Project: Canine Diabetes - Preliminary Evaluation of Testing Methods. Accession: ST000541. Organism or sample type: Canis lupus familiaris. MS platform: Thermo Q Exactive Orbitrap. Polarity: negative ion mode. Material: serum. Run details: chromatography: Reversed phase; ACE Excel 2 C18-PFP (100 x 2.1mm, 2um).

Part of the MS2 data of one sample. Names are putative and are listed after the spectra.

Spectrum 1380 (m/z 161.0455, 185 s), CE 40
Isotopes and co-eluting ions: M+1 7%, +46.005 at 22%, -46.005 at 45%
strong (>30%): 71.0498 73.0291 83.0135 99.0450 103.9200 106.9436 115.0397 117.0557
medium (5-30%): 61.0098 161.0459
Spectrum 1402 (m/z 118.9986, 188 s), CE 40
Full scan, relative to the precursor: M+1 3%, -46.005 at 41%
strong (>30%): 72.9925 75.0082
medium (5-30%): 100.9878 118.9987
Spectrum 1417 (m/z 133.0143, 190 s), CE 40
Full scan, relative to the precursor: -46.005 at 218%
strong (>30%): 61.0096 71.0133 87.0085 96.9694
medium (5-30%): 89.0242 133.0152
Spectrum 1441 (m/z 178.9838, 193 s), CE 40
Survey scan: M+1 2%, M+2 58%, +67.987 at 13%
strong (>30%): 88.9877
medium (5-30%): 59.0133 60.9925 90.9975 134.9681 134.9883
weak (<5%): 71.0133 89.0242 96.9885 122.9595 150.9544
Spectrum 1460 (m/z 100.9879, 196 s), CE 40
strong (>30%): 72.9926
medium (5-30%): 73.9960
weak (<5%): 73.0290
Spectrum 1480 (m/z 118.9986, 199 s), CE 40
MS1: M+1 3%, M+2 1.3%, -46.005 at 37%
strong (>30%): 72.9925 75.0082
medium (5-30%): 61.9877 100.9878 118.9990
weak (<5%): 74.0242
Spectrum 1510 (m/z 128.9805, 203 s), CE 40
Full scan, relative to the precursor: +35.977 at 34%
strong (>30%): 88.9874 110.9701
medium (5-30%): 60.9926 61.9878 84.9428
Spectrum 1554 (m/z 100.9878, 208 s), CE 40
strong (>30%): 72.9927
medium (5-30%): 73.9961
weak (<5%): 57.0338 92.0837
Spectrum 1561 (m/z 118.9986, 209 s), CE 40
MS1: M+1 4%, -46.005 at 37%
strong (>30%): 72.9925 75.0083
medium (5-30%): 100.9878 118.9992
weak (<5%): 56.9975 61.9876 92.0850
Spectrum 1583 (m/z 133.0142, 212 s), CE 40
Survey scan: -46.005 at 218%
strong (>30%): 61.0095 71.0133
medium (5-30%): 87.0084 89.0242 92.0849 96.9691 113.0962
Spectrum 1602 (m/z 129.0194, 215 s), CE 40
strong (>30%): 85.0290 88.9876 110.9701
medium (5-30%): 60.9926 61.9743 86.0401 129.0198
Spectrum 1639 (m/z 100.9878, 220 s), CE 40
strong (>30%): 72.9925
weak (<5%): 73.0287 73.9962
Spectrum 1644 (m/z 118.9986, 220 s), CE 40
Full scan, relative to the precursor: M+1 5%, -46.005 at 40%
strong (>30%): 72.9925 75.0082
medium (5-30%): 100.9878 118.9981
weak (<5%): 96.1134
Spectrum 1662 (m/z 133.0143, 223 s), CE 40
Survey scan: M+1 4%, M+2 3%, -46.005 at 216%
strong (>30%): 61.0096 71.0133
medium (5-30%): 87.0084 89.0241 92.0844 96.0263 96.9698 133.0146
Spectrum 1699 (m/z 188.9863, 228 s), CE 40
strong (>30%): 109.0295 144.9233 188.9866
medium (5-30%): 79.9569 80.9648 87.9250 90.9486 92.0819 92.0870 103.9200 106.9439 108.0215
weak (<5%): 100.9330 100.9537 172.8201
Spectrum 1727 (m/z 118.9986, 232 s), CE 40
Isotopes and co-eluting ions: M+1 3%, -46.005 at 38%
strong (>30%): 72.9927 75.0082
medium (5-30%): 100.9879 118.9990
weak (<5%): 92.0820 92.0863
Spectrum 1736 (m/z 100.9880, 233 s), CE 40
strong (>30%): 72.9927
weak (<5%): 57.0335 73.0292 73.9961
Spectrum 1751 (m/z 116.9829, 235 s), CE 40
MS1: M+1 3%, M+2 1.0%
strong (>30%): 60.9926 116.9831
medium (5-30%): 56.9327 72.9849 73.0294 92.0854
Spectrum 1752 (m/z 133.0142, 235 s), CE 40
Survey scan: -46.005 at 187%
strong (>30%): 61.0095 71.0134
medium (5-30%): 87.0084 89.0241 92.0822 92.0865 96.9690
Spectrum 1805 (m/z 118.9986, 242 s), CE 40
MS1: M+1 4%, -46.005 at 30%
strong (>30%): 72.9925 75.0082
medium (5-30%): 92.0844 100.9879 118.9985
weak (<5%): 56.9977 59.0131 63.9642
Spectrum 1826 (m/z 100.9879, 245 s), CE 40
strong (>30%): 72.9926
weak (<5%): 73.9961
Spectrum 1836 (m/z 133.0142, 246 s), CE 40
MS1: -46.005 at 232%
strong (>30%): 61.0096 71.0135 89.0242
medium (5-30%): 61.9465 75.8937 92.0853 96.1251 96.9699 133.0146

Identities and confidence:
1380 (161.0455): The ion is C6H9O5-. Estimated probability 0.99.
Fragment ions: 71.0498 = C4H7O- | 73.0291 = C3H5O2- | 83.0135 = C4H3O2- | 99.0450 = C5H7O2- | 115.0397 = C5H7O3- | 117.0557 = C5H9O3- | 161.0459 = precursor
1402 (118.9986): The ion is C3H3O5-. Estimated probability 1.00.
Fragment ions: 72.9925 = C2HO3- | 75.0082 = C2H3O3- | 100.9878 = C3HO4- | 118.9987 = precursor
1417 (133.0143): The ion is C4H5O5-.
Fragment ions: 71.0133 = C3H3O2- | 87.0085 = C3H3O3- | 89.0242 = C3H5O3- | 133.0152 = precursor
1441 (178.9838): Unknown.
1460 (100.9879): C3HO4-; most likely C3H2O4 as [M-H]-. No structure assigned.
Fragment ions: 72.9926 = C2HO3-
Possible structures (probability): 4-hydroxyoxetane-2,3-dione, O=C1OC(O)C1=O as [M-H]- 0.13 | 2,3-Dioxopropanoic acid, O=CC(=O)C(=O)O as [M-H]- 0.09 | 2,5,6-trioxatricyclo[2.1.1.01,4]hexan-3-ol, OC1OC23OC12O3 as [M-H]- 0.06 | formyl 2-oxoacetate, O=COC(=O)C=O as [M-H]- 0.04 | Tartronic acid, O=C(O)C(O)C(=O)O as [M-H-H2O]- 0.03 | something else 0.65
1480 (118.9986): The ion is C3H3O5-.
Fragment ions: 72.9925 = C2HO3- | 75.0082 = C2H3O3- | 100.9878 = C3HO4- | 118.9990 = precursor
1510 (128.9805): Not annotated.
1554 (100.9878): C3HO4-; most likely C3H2O4 as [M-H]-. No structure assigned.
Fragment ions: 72.9927 = C2HO3-
Possible structures for C3H2O4 [M-H]- (probability): 4-hydroxyoxetane-2,3-dione, O=C1OC(O)C1=O 0.18 | 2,5,6-trioxatricyclo[2.1.1.01,4]hexan-3-ol, OC1OC23OC12O3 0.12 | formyl 2-oxoacetate, O=COC(=O)C=O 0.05 | something else 0.65
1561 (118.9986): The ion is C3H3O5-. Estimated probability 1.00.
Fragment ions: 72.9925 = C2HO3- | 75.0083 = C2H3O3- | 100.9878 = C3HO4- | 118.9992 = precursor
1583 (133.0142): The ion is C4H5O5-.
Fragment ions: 71.0133 = C3H3O2- | 87.0084 = C3H3O3- | 89.0242 = C3H5O3-
1602 (129.0194): C5H5O4-; most likely C5H6O4 as [M-H]-. No structure assigned. Estimated probability 0.93.
Fragment ions: 60.9926 = CHO3- | 85.0290 = C4H5O2- | 88.9876 = C2HO4- | 129.0198 = precursor
1639 (100.9878): C3HO4-; most likely C3H2O4 as [M-H]-. No structure assigned. Estimated probability 0.93.
Fragment ions: 72.9925 = C2HO3-
Possible structures (probability): 4-hydroxyoxetane-2,3-dione, O=C1OC(O)C1=O as [M-H]- 0.13 | 2,3-Dioxopropanoic acid, O=CC(=O)C(=O)O as [M-H]- 0.09 | 2,5,6-trioxatricyclo[2.1.1.01,4]hexan-3-ol, OC1OC23OC12O3 as [M-H]- 0.06 | formyl 2-oxoacetate, O=COC(=O)C=O as [M-H]- 0.04 | Tartronic acid, O=C(O)C(O)C(=O)O as [M-H-H2O]- 0.03 | something else 0.65
1644 (118.9986): The ion is C3H3O5-. Estimated probability 1.00.
Fragment ions: 72.9925 = C2HO3- | 75.0082 = C2H3O3- | 100.9878 = C3HO4- | 118.9981 = precursor
1662 (133.0143): The ion is C4H5O5-.
Fragment ions: 71.0133 = C3H3O2- | 87.0084 = C3H3O3- | 89.0241 = C3H5O3- | 133.0146 = precursor
1699 (188.9863): C6H5O5S-; most likely C6H6O5S as [M-H]-. No structure assigned.
Fragment ions: 80.9648 = HO3S- | 108.0215 = C6H4O2-• | 109.0295 = C6H5O2- | 188.9866 = precursor
Possible structures for C6H6O5S [M-H]- (probability): Quinol sulfate, O=S(=O)(O)Oc1ccc(O)cc1 0.23 | 1-hydroxy-6-oxocyclohexa-2,4-diene-1-sulfonic acid, O=C1C=CC=CC1(O)S(=O)(=O)O 0.13 | Pyrocatechol sulfate, O=S(=O)(O)Oc1ccccc1O 0.09 | 2,5-dioxocyclohex-3-ene-1-sulfonic acid, O=C1C=CC(=O)C(S(=O)(=O)O)C1 0.05 | 1-hydroxy-4-oxocyclohexa-2,5-diene-1-sulfonic acid, O=C1C=CC(O)(S(=O)(=O)O)C=C1 0.03 | something else 0.47
1727 (118.9986): The ion is C3H3O5-. Estimated probability 1.00.
Fragment ions: 72.9927 = C2HO3- | 75.0082 = C2H3O3- | 100.9879 = C3HO4- | 118.9990 = precursor
1736 (100.9880): C3HO4-; most likely C3H2O4 as [M-H]-. No structure assigned.
Fragment ions: 72.9927 = C2HO3-
Possible structures (probability): 4-hydroxyoxetane-2,3-dione, O=C1OC(O)C1=O as [M-H]- 0.13 | 2,3-Dioxopropanoic acid, O=CC(=O)C(=O)O as [M-H]- 0.09 | 2,5,6-trioxatricyclo[2.1.1.01,4]hexan-3-ol, OC1OC23OC12O3 as [M-H]- 0.06 | formyl 2-oxoacetate, O=COC(=O)C=O as [M-H]- 0.04 | Tartronic acid, O=C(O)C(O)C(=O)O as [M-H-H2O]- 0.03 | something else 0.65
1751 (116.9829): C3HO5-; most likely C3H2O5 as [M-H]-. No structure assigned. Estimated probability 0.98.
Fragment ions: 60.9926 = CHO3- | 116.9831 = precursor
Possible structures for C3H2O5 [M-H]- (probability): O=C1OC(=O)C(O)O1 (in silico) 0.12 | carboxy 2-oxoacetate, O=CC(=O)OC(=O)O 0.11 | something else 0.77
1752 (133.0142): The ion is C4H5O5-.
Fragment ions: 71.0134 = C3H3O2- | 87.0084 = C3H3O3- | 89.0241 = C3H5O3-
1805 (118.9986): The ion is C3H3O5-.
Fragment ions: 72.9925 = C2HO3- | 75.0082 = C2H3O3- | 100.9879 = C3HO4- | 118.9985 = precursor
1826 (100.9879): C3HO4-; most likely C3H2O4 as [M-H]-. No structure assigned.
Fragment ions: 72.9926 = C2HO3-
Possible structures (probability): 4-hydroxyoxetane-2,3-dione, O=C1OC(O)C1=O as [M-H]- 0.13 | 2,3-Dioxopropanoic acid, O=CC(=O)C(=O)O as [M-H]- 0.09 | 2,5,6-trioxatricyclo[2.1.1.01,4]hexan-3-ol, OC1OC23OC12O3 as [M-H]- 0.06 | formyl 2-oxoacetate, O=COC(=O)C=O as [M-H]- 0.04 | Tartronic acid, O=C(O)C(O)C(=O)O as [M-H-H2O]- 0.03 | something else 0.65
1836 (133.0142): The ion is C4H5O5-.
Fragment ions: 71.0135 = C3H3O2- | 89.0242 = C3H5O3- | 133.0146 = precursor
